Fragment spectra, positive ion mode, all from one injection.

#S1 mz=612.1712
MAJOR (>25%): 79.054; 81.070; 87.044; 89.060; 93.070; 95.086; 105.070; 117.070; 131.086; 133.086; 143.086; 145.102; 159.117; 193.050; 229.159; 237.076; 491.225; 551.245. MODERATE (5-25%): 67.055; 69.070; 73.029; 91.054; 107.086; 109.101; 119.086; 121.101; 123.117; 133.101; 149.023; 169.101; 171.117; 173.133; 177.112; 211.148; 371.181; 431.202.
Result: Peaks explained: 193.050 C10H9O4+, 89.060 C4H9O2+, 81.070 C6H9+. Likely formula C30H26O13 ([M+NH4]+, ion C30H30NO13+). Class: Carboxylic acids and derivatives. RT 327 s.
Candidates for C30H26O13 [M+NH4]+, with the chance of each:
- O=C(O)c1ccc(C(=O)OCCOC(=O)c2ccc(C(=O)OCCOC(=O)c3ccc(C(=O)OCCO)cc3)cc2)cc1 12%
- O=C(O)c1ccccc1C(=O)OCCOC(=O)c1ccccc1C(=O)OCCOC(=O)c1ccccc1C(=O)OCCO (in silico) 3%
- other 85%

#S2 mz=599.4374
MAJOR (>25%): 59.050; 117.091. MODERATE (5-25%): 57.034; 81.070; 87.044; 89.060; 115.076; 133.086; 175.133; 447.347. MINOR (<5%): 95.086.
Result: Fragments: 117.091 C6H13O2+, 59.050 C3H7O+. Formula C30H62O11, ion [M+H]+. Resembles PPG (10) (CC(O)COC(C)COC(C)COC(C)COC(C)COC(C)COC(C)COC(C)COC(C)COC(C)CO) but not peak for peak; possibly an isomer. RT 316 s.

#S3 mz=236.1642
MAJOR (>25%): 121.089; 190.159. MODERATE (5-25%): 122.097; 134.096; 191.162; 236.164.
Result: Fragment formulas: 190.159 C13H20N+, 134.096 C9H12N+. Likely formula C14H21NO2 ([M+H]+, ion C14H22NO2+). RT 324 s.
Candidates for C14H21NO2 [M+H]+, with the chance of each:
- 2-(2,6-dimethylanilino)-4-methylpentanoic acid, Cc1cccc(C)c1NC(CC(C)C)C(=O)O 11%
- 2-(3,5-dimethylanilino)-4-methylpentanoic acid, Cc1cc(C)cc(NC(CC(C)C)C(=O)O)c1 6%
- other 83%

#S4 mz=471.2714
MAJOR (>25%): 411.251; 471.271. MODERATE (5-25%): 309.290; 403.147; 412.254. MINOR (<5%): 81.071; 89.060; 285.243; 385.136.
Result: Likely formula C26H40O6 ([M+Na]+, ion C26H40NaO6+). RT 319 s.

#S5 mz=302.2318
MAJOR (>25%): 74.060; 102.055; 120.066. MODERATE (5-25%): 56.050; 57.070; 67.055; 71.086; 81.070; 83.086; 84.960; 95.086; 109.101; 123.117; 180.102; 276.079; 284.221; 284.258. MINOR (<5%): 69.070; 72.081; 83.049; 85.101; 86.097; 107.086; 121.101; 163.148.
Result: Likely formula C16H31NO4 ([M+H]+, ion C16H32NO4+). Class: Carboxylic acids and derivatives. RT 327 s.
Candidates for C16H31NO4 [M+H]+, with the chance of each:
- Thr-C12:0, CCCCCCCCCCCC(=O)NC(C(=O)O)C(C)O 21%
- other 79%

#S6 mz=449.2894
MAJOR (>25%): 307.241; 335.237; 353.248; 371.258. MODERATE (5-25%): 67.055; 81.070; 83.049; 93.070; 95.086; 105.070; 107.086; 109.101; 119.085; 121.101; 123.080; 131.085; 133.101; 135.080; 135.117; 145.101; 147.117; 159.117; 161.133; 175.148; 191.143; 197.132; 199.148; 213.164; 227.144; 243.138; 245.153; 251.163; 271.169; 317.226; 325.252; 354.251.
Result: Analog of 3-alpha-7-beta-12-keto (CC(CCC(=O)O)C1CCC2C3C(O)CC4CC(O)CCC4(C)C3CC(=O)C12C); mass difference +42.0106, +C2H2O. Ion C26H41O6+, neutral C26H40O6. The scaffold is a hypothesis. RT 319 s.

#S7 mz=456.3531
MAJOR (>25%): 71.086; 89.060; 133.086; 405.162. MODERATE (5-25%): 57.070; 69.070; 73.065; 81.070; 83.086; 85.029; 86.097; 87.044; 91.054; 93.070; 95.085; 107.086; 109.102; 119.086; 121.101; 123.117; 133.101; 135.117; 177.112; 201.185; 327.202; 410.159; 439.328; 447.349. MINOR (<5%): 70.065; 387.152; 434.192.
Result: Likely formula C22H46O8 ([M+NH4]+, ion C22H50NO8+). RT 327 s.
Candidates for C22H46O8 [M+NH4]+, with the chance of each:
- CCCCCCCCOCCOCCOCCOCCOCCOCCOCCO 26%
- CCCCC(CC)COCCOCCOCCOCCOCCOCCOCCO 4%
- other 70%

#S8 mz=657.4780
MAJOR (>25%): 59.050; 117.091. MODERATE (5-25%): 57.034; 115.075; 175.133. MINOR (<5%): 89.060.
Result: [M+H]+ of C33H68O12: PPG (11), CC(O)COC(C)COC(C)COC(C)COC(C)COC(C)COC(C)COC(C)COC(C)COC(C)COC(C)CO. RT 331 s.
Candidates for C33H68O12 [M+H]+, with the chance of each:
- PPG (11), CC(O)COC(C)COC(C)COC(C)COC(C)COC(C)COC(C)COC(C)COC(C)COC(C)COC(C)CO 92%
- other 8%

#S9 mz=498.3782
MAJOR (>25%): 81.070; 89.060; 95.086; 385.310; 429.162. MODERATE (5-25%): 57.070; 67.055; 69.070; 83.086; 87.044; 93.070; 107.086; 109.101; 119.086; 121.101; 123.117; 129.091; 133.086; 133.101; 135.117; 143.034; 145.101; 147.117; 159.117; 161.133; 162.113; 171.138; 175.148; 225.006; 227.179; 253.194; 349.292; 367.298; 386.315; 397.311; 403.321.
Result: Likely formula C28H48O6 ([M+NH4]+, ion C28H52NO6+). Class: Steroids and steroid derivatives. RT 324 s.

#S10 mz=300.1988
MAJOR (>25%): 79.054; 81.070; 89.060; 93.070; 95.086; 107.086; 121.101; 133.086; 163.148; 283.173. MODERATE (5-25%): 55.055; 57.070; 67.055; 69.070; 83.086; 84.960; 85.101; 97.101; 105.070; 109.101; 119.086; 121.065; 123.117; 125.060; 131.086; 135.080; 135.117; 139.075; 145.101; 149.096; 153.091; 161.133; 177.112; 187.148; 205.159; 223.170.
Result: Ion formula C16H30NO2S+; adduct and structure open. RT 320 s.

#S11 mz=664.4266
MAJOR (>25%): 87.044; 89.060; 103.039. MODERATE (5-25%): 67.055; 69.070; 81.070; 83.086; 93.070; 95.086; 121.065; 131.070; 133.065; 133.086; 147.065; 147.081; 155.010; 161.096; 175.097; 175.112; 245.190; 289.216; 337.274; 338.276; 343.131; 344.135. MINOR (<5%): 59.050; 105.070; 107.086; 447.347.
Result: Likely formula C33H58O12 ([M+NH4]+, ion C33H62NO12+). RT 315 s.

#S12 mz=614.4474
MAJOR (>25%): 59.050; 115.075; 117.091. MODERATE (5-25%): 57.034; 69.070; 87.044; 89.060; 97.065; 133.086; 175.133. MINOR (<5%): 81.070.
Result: Peaks explained: 117.091 C6H13O2+, 115.075 C6H11O2+, 97.065 C6H9O+, 89.060 C4H9O2+, 59.050 C3H7O+, 57.034 C3H5O+. Likely formula C30H60O11 ([M+NH4]+, ion C30H64NO11+). RT 321 s.
Candidates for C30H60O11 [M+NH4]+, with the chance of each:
- CC(O)COC(C)COC(C)COC(C)COC(C)COC(C)COC(C)COC(C)COC(C)COCC1CO1 (in silico) 16%
- CC(CO)OCC(C)OCC(C)OCC(C)OCC(C)OCC(C)OCC(C)OCC(C)OCC(C)OCC1CO1 (in silico) 6%
- other 78%

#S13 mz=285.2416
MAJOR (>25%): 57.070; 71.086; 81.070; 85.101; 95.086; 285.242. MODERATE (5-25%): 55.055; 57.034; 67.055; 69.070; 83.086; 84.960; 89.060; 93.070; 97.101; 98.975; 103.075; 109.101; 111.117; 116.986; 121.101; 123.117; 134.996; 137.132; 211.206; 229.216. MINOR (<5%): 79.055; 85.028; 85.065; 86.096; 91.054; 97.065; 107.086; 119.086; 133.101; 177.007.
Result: Assigned ions: 95.086 C7H11+, 71.086 C5H11+, 57.070 C4H9+. Ion formula probably C17H33O3+. RT 316 s.

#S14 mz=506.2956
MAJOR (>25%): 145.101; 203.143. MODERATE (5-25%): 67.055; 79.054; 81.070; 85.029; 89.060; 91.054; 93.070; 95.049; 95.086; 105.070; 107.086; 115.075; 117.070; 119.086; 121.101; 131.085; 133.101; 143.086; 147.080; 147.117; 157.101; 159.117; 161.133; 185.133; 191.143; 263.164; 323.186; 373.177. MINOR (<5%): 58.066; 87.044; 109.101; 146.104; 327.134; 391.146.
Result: Likely formula C24H40O10 ([M+NH4]+, ion C24H44NO10+). RT 318 s.

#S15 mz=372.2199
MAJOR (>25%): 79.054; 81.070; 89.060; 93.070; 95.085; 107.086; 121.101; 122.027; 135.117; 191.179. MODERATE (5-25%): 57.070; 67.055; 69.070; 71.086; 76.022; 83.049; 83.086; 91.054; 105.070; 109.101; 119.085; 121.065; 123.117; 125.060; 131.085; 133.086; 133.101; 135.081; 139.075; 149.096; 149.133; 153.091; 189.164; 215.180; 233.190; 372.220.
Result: Fragments: 191.179 C14H23+, 122.027 C3H8NO2S+. Likely formula C19H33NO4S ([M+H]+, ion C19H34NO4S+). RT 324 s.
Candidates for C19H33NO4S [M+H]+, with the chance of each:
- CCCCCCCCCC=CC=CC(CC(=O)O)SCC(N)C(=O)O (in silico) 10%
- other 90%

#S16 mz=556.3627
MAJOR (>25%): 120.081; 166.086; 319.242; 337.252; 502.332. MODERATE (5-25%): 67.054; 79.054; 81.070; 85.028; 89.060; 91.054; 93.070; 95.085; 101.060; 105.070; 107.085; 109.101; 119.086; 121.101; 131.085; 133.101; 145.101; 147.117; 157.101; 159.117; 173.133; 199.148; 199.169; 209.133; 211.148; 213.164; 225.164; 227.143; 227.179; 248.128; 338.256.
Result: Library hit: Phe-CA; C33H49NO6; [M+H]+; CC(CCC(=O)NC(Cc1ccccc1)C(=O)O)C1CCC2C3C(O)CC4CC(O)CCC4(C)C3CC(O)C12C. RT 318 s.

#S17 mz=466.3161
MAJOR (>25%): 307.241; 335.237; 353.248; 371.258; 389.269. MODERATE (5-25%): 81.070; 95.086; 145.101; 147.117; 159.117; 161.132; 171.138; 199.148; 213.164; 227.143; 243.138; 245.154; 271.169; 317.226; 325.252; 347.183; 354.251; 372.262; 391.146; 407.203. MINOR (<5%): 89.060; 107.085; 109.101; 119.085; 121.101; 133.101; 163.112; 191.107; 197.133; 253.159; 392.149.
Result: Likely formula C26H40O6 ([M+NH4]+, ion C26H44NO6+). RT 319 s.
Candidates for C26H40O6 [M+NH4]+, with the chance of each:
- CC(=O)OC1CC2CC(O)CCC2(C)C2CC(=O)C3(C)C(C(C)CCC(=O)O)CCC3C12 9%
- CC(CCC(=O)OCCO)C1CCC2C3C(=O)CC4CC(O)CCC4(C)C3CC(=O)C12C 6%
- other 85%

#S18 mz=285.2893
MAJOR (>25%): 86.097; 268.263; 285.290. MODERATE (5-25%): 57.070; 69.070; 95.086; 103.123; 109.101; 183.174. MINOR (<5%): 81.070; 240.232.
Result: Likely formula C17H36N2O ([M+H]+, ion C17H37N2O+). RT 328 s.

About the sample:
Organism: Homo sapiens
Mass spectrometer: Q Exactive
Study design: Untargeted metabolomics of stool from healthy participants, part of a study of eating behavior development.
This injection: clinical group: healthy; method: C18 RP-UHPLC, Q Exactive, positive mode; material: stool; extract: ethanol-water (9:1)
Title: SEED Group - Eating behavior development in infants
